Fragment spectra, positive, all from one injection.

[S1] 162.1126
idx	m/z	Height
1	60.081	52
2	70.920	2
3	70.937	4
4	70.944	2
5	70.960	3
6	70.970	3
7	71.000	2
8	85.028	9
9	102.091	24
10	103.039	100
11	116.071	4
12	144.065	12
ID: Ion formula C7H16NO3+; adduct and structure open. RT = 1.0 min.
Peaks:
- 103.039 = C4H7O3+ (C3H9N lost)
- 102.091 = C5H12NO+ (C2H4O2 lost)
- 85.028 = C4H5O2+ (C3H11NO lost)
- 60.081 = C3H10N+

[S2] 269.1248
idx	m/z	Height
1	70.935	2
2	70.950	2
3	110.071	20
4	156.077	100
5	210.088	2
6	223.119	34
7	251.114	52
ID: [M+H]+ of N-Acetyl-L-carnosine (C11H16N4O4); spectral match. C(Cc1cnc[nH]1)(NC(=O)CCNC(C)=O)C(=O)O. Compound class: Peptidomimetics. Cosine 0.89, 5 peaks. RT = 1.0 min.
Peaks:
- 251.114 = C11H15N4O3+ (H2O lost)
- 223.119 = C10H15N4O2+ (CH2O2 lost)
- 156.077 = C6H10N3O2+
- 110.071 = C5H8N3+ histidine immonium

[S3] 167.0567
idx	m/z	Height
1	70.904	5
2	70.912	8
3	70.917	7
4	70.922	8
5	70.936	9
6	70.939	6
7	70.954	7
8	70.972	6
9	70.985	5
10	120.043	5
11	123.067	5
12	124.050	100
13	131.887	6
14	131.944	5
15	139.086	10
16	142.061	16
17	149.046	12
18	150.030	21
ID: Likely formula C6H6N4O2 ([M+H]+, ion C6H7N4O2+). RT = 1.7 min.
Peaks:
- 150.030 = C6H4N3O2+ (NH3 lost)
- 149.046 = C6H5N4O+ (H2O lost)
- 124.050 = C5H6N3O+ (HNCO lost)
- 123.067 = C5H7N4+ (CO2 lost)
Structure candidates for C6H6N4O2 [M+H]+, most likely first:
- 3-Methylxanthine, Cn1c(=O)[nH]c(=O)c2[nH]cnc21 0.07
- 9-Methylxanthine, Cn1cnc2c(=O)[nH]c(=O)[nH]c21 0.03
- none of these 0.90

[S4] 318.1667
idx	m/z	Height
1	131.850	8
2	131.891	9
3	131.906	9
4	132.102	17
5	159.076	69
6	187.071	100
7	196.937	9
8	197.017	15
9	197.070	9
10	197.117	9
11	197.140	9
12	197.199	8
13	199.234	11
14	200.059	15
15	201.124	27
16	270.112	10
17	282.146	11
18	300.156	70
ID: Likely formula C13H23N3O6 ([M+H]+, ion C13H24N3O6+). RT = 4.0 min.
Peaks:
- 300.156 = C13H22N3O5+ (H2O lost)
- 201.124 = C9H17N2O3+
- 197.117 = C11H17O3+
- 187.071 = C7H11N2O4+
- 159.076 = C6H11N2O3+
- 132.102 = C6H14NO2+

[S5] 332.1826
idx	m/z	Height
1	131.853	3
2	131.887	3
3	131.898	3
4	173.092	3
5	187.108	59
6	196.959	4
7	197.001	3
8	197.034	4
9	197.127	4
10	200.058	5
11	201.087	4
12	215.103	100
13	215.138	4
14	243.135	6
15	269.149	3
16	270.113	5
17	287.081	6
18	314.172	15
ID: Likely formula C14H25N3O6 ([M+H]+, ion C14H26N3O6+). RT = 4.1 min.
Peaks:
- 215.103 = C9H15N2O4+
- 187.108 = C8H15N2O3+

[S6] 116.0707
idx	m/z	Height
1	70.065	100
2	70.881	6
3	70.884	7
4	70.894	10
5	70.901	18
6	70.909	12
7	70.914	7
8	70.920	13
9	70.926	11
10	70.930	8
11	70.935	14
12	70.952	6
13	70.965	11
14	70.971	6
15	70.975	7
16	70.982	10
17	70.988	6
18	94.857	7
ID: Likely formula C5H9NO2 ([M+H]+, ion C5H10NO2+). Likely class: Carboxylic acids and derivatives. RT = 5.1 min.
Peaks:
- 70.065 = C4H8N+ (CH2O2 lost)
Structure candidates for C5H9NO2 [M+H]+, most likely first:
- Proline, O=C(O)C1CCCN1 0.21
- none of these 0.79

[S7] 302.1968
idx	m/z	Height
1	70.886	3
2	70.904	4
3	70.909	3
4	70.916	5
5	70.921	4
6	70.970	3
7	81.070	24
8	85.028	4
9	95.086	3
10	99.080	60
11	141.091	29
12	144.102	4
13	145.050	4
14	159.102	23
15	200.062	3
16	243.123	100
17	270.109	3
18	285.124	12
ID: Ion formula C15H28NO5+; adduct and structure open. RT = 5.2 min.
Peaks:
- 243.123 = C12H19O5+ (C3H9N lost)
- 159.102 = C8H15O3+
- 141.091 = C8H13O2+
- 99.080 = C6H11O+
- 81.070 = C6H9+

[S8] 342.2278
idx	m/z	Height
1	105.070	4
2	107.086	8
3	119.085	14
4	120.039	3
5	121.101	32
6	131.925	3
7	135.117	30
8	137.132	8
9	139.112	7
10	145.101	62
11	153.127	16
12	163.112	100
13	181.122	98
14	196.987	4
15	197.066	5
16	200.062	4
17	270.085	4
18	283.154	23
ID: Ion formula C18H32NO5+; adduct and structure open. RT = 6.1 min.
Peaks:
- 283.154 = C15H23O5+ (C3H9N lost)
- 181.122 = C11H17O2+
- 163.112 = C11H15O+
- 153.127 = C10H17O+
- 145.101 = C11H13+
- 139.112 = C9H15O+
- 137.132 = C10H17+
- 135.117 = C10H15+
- 121.101 = C9H13+
- 119.085 = C9H11+
- 107.086 = C8H11+

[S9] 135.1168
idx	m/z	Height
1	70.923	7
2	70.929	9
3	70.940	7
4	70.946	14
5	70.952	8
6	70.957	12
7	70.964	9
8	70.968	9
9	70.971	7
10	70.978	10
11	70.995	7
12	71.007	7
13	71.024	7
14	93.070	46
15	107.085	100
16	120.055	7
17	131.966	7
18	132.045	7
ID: Ion formula C10H15+; adduct and structure open. RT = 7.1 min.
Peaks:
- 107.085 = C8H11+ (C2H4 lost)
- 93.070 = C7H9+ (C3H6 lost)
Structure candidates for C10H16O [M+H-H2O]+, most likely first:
- Carveol, C=C(C)C1CC=C(C)C(O)C1 0.05
- Verbenol, CC1=CC(O)C2CC1C2(C)C 0.05
- Pinocarveol, C=C1C(O)CC2CC1C2(C)C 0.04
- none of these 0.86

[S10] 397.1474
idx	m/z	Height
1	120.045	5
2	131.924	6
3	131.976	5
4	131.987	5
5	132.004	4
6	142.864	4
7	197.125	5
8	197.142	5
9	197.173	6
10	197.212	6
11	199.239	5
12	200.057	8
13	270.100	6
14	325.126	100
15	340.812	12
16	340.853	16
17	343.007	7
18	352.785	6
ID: No annotation. RT = 8.6 min

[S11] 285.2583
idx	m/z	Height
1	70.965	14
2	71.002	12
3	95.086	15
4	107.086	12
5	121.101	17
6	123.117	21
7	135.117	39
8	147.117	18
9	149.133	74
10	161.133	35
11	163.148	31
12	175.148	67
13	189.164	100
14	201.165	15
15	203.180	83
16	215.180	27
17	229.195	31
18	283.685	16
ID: Ion formula C21H33+; adduct and structure open. RT = 9.1 min.
Peaks:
- 229.195 = C17H25+ (C4H8 lost)
- 215.180 = C16H23+ (C5H10 lost)
- 203.180 = C15H23+ (C6H10 lost)
- 189.164 = C14H21+ (C7H12 lost)
- 175.148 = C13H19+
- 163.148 = C12H19+
- 161.133 = C12H17+
- 149.133 = C11H17+
- 147.117 = C11H15+
- 135.117 = C10H15+
- 123.117 = C9H15+
- 121.101 = C9H13+
- 107.086 = C8H11+
- 95.086 = C7H11+

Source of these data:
Sample origin: Homo sapiens
MS platform: LTQ Orbitrap
Treatment: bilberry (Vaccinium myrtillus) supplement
Material: urine
Time: 0 min
Method: positive ionization, DDA, LTQ Orbitrap
Title: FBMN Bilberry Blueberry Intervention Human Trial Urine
